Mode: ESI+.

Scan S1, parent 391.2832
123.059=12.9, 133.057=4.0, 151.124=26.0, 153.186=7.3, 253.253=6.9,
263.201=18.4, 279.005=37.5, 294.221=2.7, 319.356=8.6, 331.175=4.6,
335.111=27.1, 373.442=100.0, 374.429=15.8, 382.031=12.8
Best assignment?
Unknown. Retention 2824 s.

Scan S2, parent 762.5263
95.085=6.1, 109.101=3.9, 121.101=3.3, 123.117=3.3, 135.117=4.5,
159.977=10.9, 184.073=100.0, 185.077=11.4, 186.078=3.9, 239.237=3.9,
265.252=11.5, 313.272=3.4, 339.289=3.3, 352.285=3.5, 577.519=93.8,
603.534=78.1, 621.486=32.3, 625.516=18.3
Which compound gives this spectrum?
Lipid: PS 34:1 (C40H76NO10P, [M+H]+). Only the total of carbons and double bonds is known. Retention 3043 s.
Assigned peaks: m/z 625.516 C34H74O7P+ (loss of C6H3NO3); m/z 621.486 C34H70O7P+ (loss of C6H7NO3); m/z 603.534 C39H71O4+ (loss of CH6NO6P); m/z 577.519 C37H69O4+ (loss of C3H8NO6P); m/z 265.252 C18H33O+; m/z 135.117 C10H15+; m/z 95.085 C7H11+

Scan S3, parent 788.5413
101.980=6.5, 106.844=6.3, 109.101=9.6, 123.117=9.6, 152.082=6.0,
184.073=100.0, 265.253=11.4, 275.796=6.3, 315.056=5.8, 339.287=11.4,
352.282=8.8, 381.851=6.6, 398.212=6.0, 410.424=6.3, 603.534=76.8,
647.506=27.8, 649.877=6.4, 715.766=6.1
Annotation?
[M+H]+ of PS 36:2, C42H78NO10P (rule-based lipid annotation). Only the total of carbons and double bonds is known. Retention 2997 s.
Assigned peaks: m/z 603.534 C39H71O4+ (loss of C3H8NO6P); m/z 398.212 C27H28NO2+; m/z 265.253 C18H33O+; m/z 123.117 C9H15+; m/z 109.101 C8H13+

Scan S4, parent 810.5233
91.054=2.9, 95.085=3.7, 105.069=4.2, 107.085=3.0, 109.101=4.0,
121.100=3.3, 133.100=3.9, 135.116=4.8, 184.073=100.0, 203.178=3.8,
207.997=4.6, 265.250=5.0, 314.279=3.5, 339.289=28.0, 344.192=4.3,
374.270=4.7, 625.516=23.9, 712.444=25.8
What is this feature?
C44H77NO10P+; most likely C44H76NO10P as [M+H]+. No structure assigned. (p = 0.92). Retention 2746 s.
Assigned peaks: m/z 712.444 C42H65O7P+•; m/z 374.270 C23H36NO3+; m/z 339.289 C21H39O3+; m/z 184.073 C5H15NO4P+; m/z 135.116 C10H15+; m/z 109.101 C8H13+; m/z 105.069 C8H9+

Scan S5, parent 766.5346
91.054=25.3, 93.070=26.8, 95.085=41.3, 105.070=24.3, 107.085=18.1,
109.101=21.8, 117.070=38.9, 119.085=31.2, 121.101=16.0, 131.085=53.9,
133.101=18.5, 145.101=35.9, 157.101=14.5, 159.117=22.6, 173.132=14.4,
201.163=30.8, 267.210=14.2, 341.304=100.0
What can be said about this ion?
Composition C43H77NO8P+; not identified further. Class: Glycerophospholipids. (p = 1.00). Retention 2681 s.
Assigned peaks: m/z 341.304 C21H41O3+; m/z 267.210 C20H27+; m/z 201.163 C15H21+; m/z 173.132 C13H17+; m/z 159.117 C12H15+; m/z 157.101 C12H13+; m/z 145.101 C11H13+; m/z 133.101 C10H13+; m/z 131.085 C10H11+; m/z 121.101 C9H13+; m/z 119.085 C9H11+; m/z 117.070 C9H9+; m/z 109.101 C8H13+; m/z 107.085 C8H11+; m/z 105.070 C8H9+; m/z 95.085 C7H11+; m/z 93.070 C7H9+; m/z 91.054 C7H7+

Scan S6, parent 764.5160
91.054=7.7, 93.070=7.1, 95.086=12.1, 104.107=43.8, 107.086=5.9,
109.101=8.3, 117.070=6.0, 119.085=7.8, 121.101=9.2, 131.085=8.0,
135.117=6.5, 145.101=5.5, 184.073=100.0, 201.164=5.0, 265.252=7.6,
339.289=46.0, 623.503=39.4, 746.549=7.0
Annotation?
Composition C43H75NO8P+; not identified further. Class: Glycerophospholipids. (p = 0.98). Retention 3041 s.
Assigned peaks: m/z 623.503 C41H67O4+ (loss of C2H8NO4P); m/z 339.289 C21H39O3+; m/z 265.252 C18H33O+; m/z 201.164 C15H21+; m/z 184.073 C5H15NO4P+; m/z 145.101 C11H13+; m/z 135.117 C10H15+; m/z 131.085 C10H11+; m/z 121.101 C9H13+; m/z 119.085 C9H11+; m/z 117.070 C9H9+; m/z 109.101 C8H13+; m/z 107.086 C8H11+; m/z 104.107 C5H14NO+; m/z 95.086 C7H11+; m/z 93.070 C7H9+; m/z 91.054 C7H7+

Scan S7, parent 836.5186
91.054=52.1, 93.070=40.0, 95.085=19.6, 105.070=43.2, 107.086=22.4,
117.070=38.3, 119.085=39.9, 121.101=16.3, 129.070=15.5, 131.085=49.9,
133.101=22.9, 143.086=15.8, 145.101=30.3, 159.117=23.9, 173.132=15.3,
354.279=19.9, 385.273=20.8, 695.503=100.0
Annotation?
[M+H]+ of PE 44:12, C49H74NO8P (rule-based lipid annotation). Retention 2828 s.
Assigned peaks: m/z 695.503 C47H67O4+ (loss of C2H8NO4P); m/z 354.279 C24H36NO+; m/z 173.132 C13H17+; m/z 159.117 C12H15+; m/z 145.101 C11H13+; m/z 143.086 C11H11+; m/z 133.101 C10H13+; m/z 131.085 C10H11+; m/z 129.070 C10H9+; m/z 121.101 C9H13+; m/z 119.085 C9H11+; m/z 117.070 C9H9+; m/z 107.086 C8H11+; m/z 105.070 C8H9+; m/z 95.085 C7H11+; m/z 93.070 C7H9+; m/z 91.054 C7H7+

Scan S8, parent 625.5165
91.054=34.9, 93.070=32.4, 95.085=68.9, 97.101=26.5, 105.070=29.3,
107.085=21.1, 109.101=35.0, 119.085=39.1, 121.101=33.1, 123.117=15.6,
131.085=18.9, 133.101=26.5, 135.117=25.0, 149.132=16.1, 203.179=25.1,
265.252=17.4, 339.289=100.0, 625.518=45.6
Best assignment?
C41H69O4+; most likely C41H70O5 as [M+H-H2O]+. No structure assigned. Class: Glycerolipids. (p = 0.98). Retention 2672 s.
Assigned peaks: m/z 625.518 C41H69O4+ precursor; m/z 339.289 C21H39O3+; m/z 265.252 C18H33O+; m/z 203.179 C15H23+; m/z 149.132 C11H17+; m/z 135.117 C10H15+; m/z 133.101 C10H13+; m/z 131.085 C10H11+; m/z 123.117 C9H15+; m/z 121.101 C9H13+; m/z 119.085 C9H11+; m/z 109.101 C8H13+; m/z 107.085 C8H11+; m/z 105.070 C8H9+; m/z 97.101 C7H13+; m/z 95.085 C7H11+; m/z 93.070 C7H9+; m/z 91.054 C7H7+

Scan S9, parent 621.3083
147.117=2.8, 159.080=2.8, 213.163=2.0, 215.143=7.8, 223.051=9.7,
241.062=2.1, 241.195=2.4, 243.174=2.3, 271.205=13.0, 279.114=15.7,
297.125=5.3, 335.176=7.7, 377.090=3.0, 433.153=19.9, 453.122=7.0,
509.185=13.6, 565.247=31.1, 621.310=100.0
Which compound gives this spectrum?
C33H51O7P2+; most likely C33H50O7P2 as [M+H]+. No structure assigned. Class: Benzene and substituted derivatives. (p = 0.95). Retention 2775 s.
Assigned peaks: m/z 621.310 C33H51O7P2+ precursor; m/z 565.247 C29H43O7P2+ (loss of C4H8); m/z 509.185 C25H35O7P2+ (loss of C8H16); m/z 453.122 C21H27O7P2+ (loss of C12H24); m/z 433.153 C19H31O7P2+ (loss of C14H20); m/z 377.090 C15H23O7P2+; m/z 335.176 C19H28O3P+; m/z 297.125 C15H22O4P+; m/z 279.114 C15H20O3P+; m/z 271.205 C19H27O+; m/z 243.174 C17H23O+; m/z 241.195 C18H25+; m/z 241.062 C11H14O4P+; m/z 223.051 C11H12O3P+; m/z 215.143 C15H19O+; m/z 213.163 C16H21+; m/z 159.080 C11H11O+; m/z 147.117 C11H15+
Candidates for C33H50O7P2 [M+H]+, with the chance of each: CC(C)(C)c1ccc(OP2OCC3(CO2)COP(=O)(Oc2ccc(C(C)(C)C)cc2C(C)(C)C)OC3)c(C(C)(C)C)c1 30%; CC(C)(C)c1ccc(OP2(=O)OCC3(CO2)COP(=O)(c2ccc(C(C)(C)C)cc2C(C)(C)C)OC3)c(C(C)(C)C)c1 (in silico) 4%; other 66%

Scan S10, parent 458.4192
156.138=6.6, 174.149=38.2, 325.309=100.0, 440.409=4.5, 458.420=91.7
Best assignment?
C27H56NO4+; most likely C27H55NO4 as [M+H]+. No structure assigned. Class: Fatty Acyls. (p = 0.94). Retention 2343 s.
Assigned peaks: m/z 458.420 C27H56NO4+ precursor; m/z 440.409 C27H54NO3+ (loss of H2O); m/z 325.309 C21H41O2+ (loss of C6H15NO2); m/z 174.149 C9H20NO2+; m/z 156.138 C9H18NO+
Candidates for C27H55NO4 [M+H]+, with the chance of each: CCCCCCCCCCCCCCCCCC(=O)OC(C)CN(CC(C)O)CC(C)O (in silico) 10%; other 90%

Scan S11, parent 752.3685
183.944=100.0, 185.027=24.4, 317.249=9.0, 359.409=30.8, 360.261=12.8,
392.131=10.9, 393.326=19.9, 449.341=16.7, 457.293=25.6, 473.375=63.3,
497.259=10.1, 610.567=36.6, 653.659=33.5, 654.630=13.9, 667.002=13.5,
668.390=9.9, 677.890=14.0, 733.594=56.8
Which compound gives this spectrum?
Unassigned. Retention 2429 s.

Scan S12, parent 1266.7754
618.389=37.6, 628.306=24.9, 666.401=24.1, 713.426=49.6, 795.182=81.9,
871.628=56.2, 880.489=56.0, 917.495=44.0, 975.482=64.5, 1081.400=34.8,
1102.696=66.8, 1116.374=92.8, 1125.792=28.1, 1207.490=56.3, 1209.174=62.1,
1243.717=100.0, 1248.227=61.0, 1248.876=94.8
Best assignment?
No annotation. Retention 2836 s.

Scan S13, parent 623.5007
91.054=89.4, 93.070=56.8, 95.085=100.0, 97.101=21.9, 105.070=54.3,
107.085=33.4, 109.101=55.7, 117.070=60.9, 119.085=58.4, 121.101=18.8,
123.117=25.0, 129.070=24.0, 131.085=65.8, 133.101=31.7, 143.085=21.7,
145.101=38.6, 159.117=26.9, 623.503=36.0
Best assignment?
C41H67O4+; most likely C41H68O5 as [M+H-H2O]+. No structure assigned. Class: Glycerolipids. (p = 0.96). Retention 2734 s.
Assigned peaks: m/z 623.503 C41H67O4+ precursor; m/z 159.117 C12H15+; m/z 145.101 C11H13+; m/z 143.085 C11H11+; m/z 133.101 C10H13+; m/z 131.085 C10H11+; m/z 129.070 C10H9+; m/z 123.117 C9H15+; m/z 121.101 C9H13+; m/z 119.085 C9H11+; m/z 117.070 C9H9+; m/z 109.101 C8H13+; m/z 107.085 C8H11+; m/z 105.070 C8H9+; m/z 97.101 C7H13+; m/z 95.085 C7H11+; m/z 93.070 C7H9+; m/z 91.054 C7H7+

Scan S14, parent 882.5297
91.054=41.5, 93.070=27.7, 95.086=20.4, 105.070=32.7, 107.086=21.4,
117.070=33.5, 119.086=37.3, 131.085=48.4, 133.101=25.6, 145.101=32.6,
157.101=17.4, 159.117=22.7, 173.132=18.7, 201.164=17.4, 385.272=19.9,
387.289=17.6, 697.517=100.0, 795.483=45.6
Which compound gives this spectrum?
Level 3: PS 44:11 | C50H76NO10P | [M+H]+. Retention 2381 s.
Assigned peaks: m/z 387.289 C25H39O3+; m/z 201.164 C15H21+; m/z 173.132 C13H17+; m/z 159.117 C12H15+; m/z 157.101 C12H13+; m/z 145.101 C11H13+; m/z 133.101 C10H13+; m/z 131.085 C10H11+; m/z 119.086 C9H11+; m/z 117.070 C9H9+; m/z 107.086 C8H11+; m/z 105.070 C8H9+; m/z 95.086 C7H11+; m/z 93.070 C7H9+; m/z 91.054 C7H7+

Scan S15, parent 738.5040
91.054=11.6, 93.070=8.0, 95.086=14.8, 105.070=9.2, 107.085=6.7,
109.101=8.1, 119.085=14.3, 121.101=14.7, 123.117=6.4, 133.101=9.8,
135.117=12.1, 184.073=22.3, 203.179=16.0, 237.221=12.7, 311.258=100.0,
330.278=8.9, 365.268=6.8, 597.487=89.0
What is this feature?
Composition C41H73NO8P+; not identified further. Class: Glycerophospholipids. (p = 1.00). Retention 2929 s.
Assigned peaks: m/z 597.487 C39H65O4+ (loss of C2H8NO4P); m/z 365.268 C22H37O4+; m/z 330.278 C22H36NO+; m/z 311.258 C19H35O3+; m/z 237.221 C16H29O+; m/z 203.179 C15H23+; m/z 184.073 C5H15NO4P+; m/z 135.117 C10H15+; m/z 133.101 C10H13+; m/z 123.117 C9H15+; m/z 121.101 C9H13+; m/z 119.085 C9H11+; m/z 109.101 C8H13+; m/z 107.085 C8H11+; m/z 105.070 C8H9+; m/z 95.086 C7H11+; m/z 93.070 C7H9+; m/z 91.054 C7H7+

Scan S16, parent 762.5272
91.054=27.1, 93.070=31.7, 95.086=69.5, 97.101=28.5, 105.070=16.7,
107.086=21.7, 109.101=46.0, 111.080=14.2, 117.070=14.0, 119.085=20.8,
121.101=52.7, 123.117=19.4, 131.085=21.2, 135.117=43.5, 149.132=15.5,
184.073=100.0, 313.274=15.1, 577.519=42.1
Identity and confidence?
Level 3: PS 34:1 | C40H76NO10P | [M+H]+. Sum composition; the individual chains are not resolved. Retention 2913 s.
Assigned peaks: m/z 577.519 C37H69O4+ (loss of C3H8NO6P); m/z 313.274 C19H37O3+; m/z 149.132 C11H17+; m/z 135.117 C10H15+; m/z 131.085 C10H11+; m/z 123.117 C9H15+; m/z 121.101 C9H13+; m/z 119.085 C9H11+; m/z 117.070 C9H9+; m/z 111.080 C7H11O+; m/z 109.101 C8H13+; m/z 107.086 C8H11+; m/z 105.070 C8H9+; m/z 97.101 C7H13+; m/z 95.086 C7H11+; m/z 93.070 C7H9+; m/z 91.054 C7H7+

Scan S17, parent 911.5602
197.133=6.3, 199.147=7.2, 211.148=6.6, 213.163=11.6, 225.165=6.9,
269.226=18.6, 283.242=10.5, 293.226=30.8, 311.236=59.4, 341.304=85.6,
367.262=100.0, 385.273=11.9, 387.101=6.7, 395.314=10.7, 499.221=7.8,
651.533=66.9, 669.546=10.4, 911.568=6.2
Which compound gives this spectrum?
C49H84O13P+; most likely C49H83O13P as [M+H]+. No structure assigned. Class: Glycerophospholipids. (p = 0.92). Retention 2912 s.
Assigned peaks: m/z 911.568 C49H84O13P+ precursor; m/z 669.546 C43H73O5+; m/z 395.314 C24H43O4+; m/z 387.101 C27H15O3+; m/z 385.273 C25H37O3+; m/z 367.262 C25H35O2+; m/z 341.304 C21H41O3+; m/z 311.236 C22H31O+; m/z 293.226 C22H29+; m/z 283.242 C21H31+; m/z 269.226 C20H29+; m/z 225.165 C17H21+; m/z 213.163 C16H21+; m/z 211.148 C16H19+; m/z 199.147 C15H19+; m/z 197.133 C15H17+

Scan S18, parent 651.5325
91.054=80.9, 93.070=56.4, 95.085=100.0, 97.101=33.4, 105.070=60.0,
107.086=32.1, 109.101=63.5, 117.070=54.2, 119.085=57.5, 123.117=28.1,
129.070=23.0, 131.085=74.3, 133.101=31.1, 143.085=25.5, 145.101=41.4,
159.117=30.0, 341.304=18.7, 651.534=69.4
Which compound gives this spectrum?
Composition C43H71O4+; not identified further. Class: Glycerolipids. (p = 0.97). Retention 2912 s.
Assigned peaks: m/z 651.534 C43H71O4+ precursor; m/z 341.304 C21H41O3+; m/z 159.117 C12H15+; m/z 145.101 C11H13+; m/z 143.085 C11H11+; m/z 133.101 C10H13+; m/z 131.085 C10H11+; m/z 129.070 C10H9+; m/z 123.117 C9H15+; m/z 119.085 C9H11+; m/z 117.070 C9H9+; m/z 109.101 C8H13+; m/z 107.086 C8H11+; m/z 105.070 C8H9+; m/z 97.101 C7H13+; m/z 95.085 C7H11+; m/z 93.070 C7H9+; m/z 91.054 C7H7+

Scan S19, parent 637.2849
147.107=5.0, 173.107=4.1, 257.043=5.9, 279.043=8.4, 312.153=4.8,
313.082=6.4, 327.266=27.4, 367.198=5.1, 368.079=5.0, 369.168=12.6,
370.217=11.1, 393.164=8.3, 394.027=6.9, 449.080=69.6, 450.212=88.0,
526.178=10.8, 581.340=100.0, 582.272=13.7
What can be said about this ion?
No annotation. Retention 2845 s.

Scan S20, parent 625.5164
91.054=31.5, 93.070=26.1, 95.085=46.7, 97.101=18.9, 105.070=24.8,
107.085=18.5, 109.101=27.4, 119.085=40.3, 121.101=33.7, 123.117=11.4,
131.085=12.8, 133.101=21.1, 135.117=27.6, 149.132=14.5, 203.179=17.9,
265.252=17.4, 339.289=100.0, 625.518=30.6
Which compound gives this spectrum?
C41H69O4+; most likely C41H70O5 as [M+H-H2O]+. No structure assigned. Class: Glycerolipids. (p = 0.98). Retention 2733 s.
Assigned peaks: m/z 625.518 C41H69O4+ precursor; m/z 339.289 C21H39O3+; m/z 265.252 C18H33O+; m/z 203.179 C15H23+; m/z 149.132 C11H17+; m/z 135.117 C10H15+; m/z 133.101 C10H13+; m/z 131.085 C10H11+; m/z 123.117 C9H15+; m/z 121.101 C9H13+; m/z 119.085 C9H11+; m/z 109.101 C8H13+; m/z 107.085 C8H11+; m/z 105.070 C8H9+; m/z 97.101 C7H13+; m/z 95.085 C7H11+; m/z 93.070 C7H9+; m/z 91.054 C7H7+

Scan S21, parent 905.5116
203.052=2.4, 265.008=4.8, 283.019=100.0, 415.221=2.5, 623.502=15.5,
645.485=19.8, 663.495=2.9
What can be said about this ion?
Lipid PI 38:6 (C47H79O13P, [M+Na]+); chains and positions are not fixed. (p = 0.98). Retention 2540 s.
Assigned peaks: m/z 283.019 C6H13NaO9P+; m/z 265.008 C6H11NaO8P+

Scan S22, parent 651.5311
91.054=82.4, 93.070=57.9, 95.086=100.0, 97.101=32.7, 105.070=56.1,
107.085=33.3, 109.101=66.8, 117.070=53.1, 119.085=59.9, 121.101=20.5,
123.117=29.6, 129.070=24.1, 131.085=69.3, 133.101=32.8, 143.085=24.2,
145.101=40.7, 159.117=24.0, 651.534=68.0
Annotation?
Composition C43H71O4+; not identified further. Class: Glycerolipids. (p = 0.97). Retention 2976 s.
Assigned peaks: m/z 651.534 C43H71O4+ precursor; m/z 159.117 C12H15+; m/z 145.101 C11H13+; m/z 143.085 C11H11+; m/z 133.101 C10H13+; m/z 131.085 C10H11+; m/z 129.070 C10H9+; m/z 123.117 C9H15+; m/z 121.101 C9H13+; m/z 119.085 C9H11+; m/z 117.070 C9H9+; m/z 109.101 C8H13+; m/z 107.085 C8H11+; m/z 105.070 C8H9+; m/z 97.101 C7H13+; m/z 95.086 C7H11+; m/z 93.070 C7H9+; m/z 91.054 C7H7+

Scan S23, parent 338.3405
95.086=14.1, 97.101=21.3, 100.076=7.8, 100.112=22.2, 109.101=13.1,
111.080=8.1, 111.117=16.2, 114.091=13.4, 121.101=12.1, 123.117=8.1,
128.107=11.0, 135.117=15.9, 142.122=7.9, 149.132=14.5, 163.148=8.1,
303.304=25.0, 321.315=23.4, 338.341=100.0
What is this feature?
C22H44NO+; most likely C22H43NO as [M+H]+. No structure assigned. Class: Fatty Acyls. (p = 0.96). Retention 2236 s.
Assigned peaks: m/z 338.341 C22H44NO+ precursor; m/z 321.315 C22H41O+ (loss of NH3); m/z 303.304 C22H39+ (loss of H2O + NH3); m/z 163.148 C12H19+ (loss of C10H25NO); m/z 149.132 C11H17+ (loss of C11H27NO); m/z 142.122 C8H16NO+ (loss of C14H28); m/z 135.117 C10H15+; m/z 128.107 C7H14NO+; m/z 123.117 C9H15+; m/z 121.101 C9H13+; m/z 114.091 C6H12NO+; m/z 111.117 C8H15+; m/z 111.080 C7H11O+; m/z 109.101 C8H13+; m/z 100.112 C6H14N+; m/z 100.076 C5H10NO+; m/z 97.101 C7H13+; m/z 95.086 C7H11+

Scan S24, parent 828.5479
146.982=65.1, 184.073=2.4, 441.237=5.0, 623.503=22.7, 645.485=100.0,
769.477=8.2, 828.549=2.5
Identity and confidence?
C46H80NNaO8P+; most likely C46H80NO8P as [M+Na]+. No structure assigned. Class: Glycerophospholipids. (p = 0.98). Retention 3007 s.
Assigned peaks: m/z 828.549 C46H80NNaO8P+ precursor; m/z 769.477 C43H71NaO8P+ (loss of C3H9N); m/z 441.237 C21H39NaO6P+; m/z 146.982 C2H5NaO4P+

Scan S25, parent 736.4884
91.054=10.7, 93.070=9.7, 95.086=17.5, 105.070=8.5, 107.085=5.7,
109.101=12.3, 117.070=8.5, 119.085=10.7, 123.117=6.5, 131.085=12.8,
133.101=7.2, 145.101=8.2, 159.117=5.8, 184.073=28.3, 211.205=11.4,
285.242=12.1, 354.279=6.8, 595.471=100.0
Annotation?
Composition C41H71NO8P+; not identified further. Class: Glycerophospholipids. (p = 1.00). Retention 2788 s.
Assigned peaks: m/z 595.471 C39H63O4+ (loss of C2H8NO4P); m/z 354.279 C24H36NO+; m/z 285.242 C17H33O3+; m/z 211.205 C14H27O+; m/z 184.073 C5H15NO4P+; m/z 159.117 C12H15+; m/z 145.101 C11H13+; m/z 133.101 C10H13+; m/z 131.085 C10H11+; m/z 123.117 C9H15+; m/z 119.085 C9H11+; m/z 117.070 C9H9+; m/z 109.101 C8H13+; m/z 107.085 C8H11+; m/z 105.070 C8H9+; m/z 95.086 C7H11+; m/z 93.070 C7H9+; m/z 91.054 C7H7+

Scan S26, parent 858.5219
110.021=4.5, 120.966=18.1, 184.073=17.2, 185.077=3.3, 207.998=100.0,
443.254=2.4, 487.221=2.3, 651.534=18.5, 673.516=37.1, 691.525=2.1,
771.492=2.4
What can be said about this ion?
C46H78NNaO10P+; most likely C46H78NO10P as [M+Na]+. No structure assigned. (p = 0.98). Retention 3010 s.
Assigned peaks: m/z 207.998 C3H8NNaO6P+; m/z 110.021 C3H5NNaO2+

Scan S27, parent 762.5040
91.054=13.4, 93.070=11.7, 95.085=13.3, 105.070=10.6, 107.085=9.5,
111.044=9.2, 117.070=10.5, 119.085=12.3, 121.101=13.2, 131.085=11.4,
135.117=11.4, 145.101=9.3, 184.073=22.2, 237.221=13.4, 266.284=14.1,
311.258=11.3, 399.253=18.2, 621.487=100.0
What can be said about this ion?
Composition C43H73NO8P+; not identified further. Class: Glycerophospholipids. (p = 0.99). Retention 2845 s.
Assigned peaks: m/z 621.487 C41H65O4+ (loss of C2H8NO4P); m/z 399.253 C25H35O4+; m/z 311.258 C19H35O3+; m/z 266.284 C18H36N+; m/z 237.221 C16H29O+; m/z 184.073 C5H15NO4P+; m/z 145.101 C11H13+; m/z 135.117 C10H15+; m/z 131.085 C10H11+; m/z 121.101 C9H13+; m/z 119.085 C9H11+; m/z 117.070 C9H9+; m/z 111.044 C6H7O2+; m/z 107.085 C8H11+; m/z 105.070 C8H9+; m/z 95.085 C7H11+; m/z 93.070 C7H9+; m/z 91.054 C7H7+

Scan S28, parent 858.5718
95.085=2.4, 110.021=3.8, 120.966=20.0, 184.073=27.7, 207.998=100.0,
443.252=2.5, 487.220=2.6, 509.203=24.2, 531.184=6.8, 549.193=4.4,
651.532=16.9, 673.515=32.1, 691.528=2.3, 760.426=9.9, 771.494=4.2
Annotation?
No annotation. Retention 2225 s.

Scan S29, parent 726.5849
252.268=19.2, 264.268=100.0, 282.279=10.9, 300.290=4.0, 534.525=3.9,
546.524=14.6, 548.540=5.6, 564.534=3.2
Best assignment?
hexosylceramide; HexCer 18:1;O2/18:1; C42H79NO8; [M+H]+. Double-bond positions are not determined. Retention 2798 s.
Assigned peaks: m/z 548.540 C36H70NO2+ (loss of C6H10O6); m/z 546.524 C36H68NO2+ (loss of C6H12O6); m/z 282.279 C18H36NO+; m/z 264.268 C18H34N+; m/z 252.268 C17H34N+

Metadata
Organism: Mus musculus
Acquired on: LTQ Orbitrap Velos
Preparation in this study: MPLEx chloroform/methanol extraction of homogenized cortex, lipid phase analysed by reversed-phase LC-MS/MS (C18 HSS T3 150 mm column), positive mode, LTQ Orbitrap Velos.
This injection: strain: C57BL/6J; time: 1 days; material: brain cortex; treatment: mock (PBS); extract: MPLEx chloroform/methanol, lipid phase; method: LC-MS/MS lipidomics, positive mode, C18 150 mm
Data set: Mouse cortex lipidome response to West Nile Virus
Keywords: omics, lipidomics, WNV
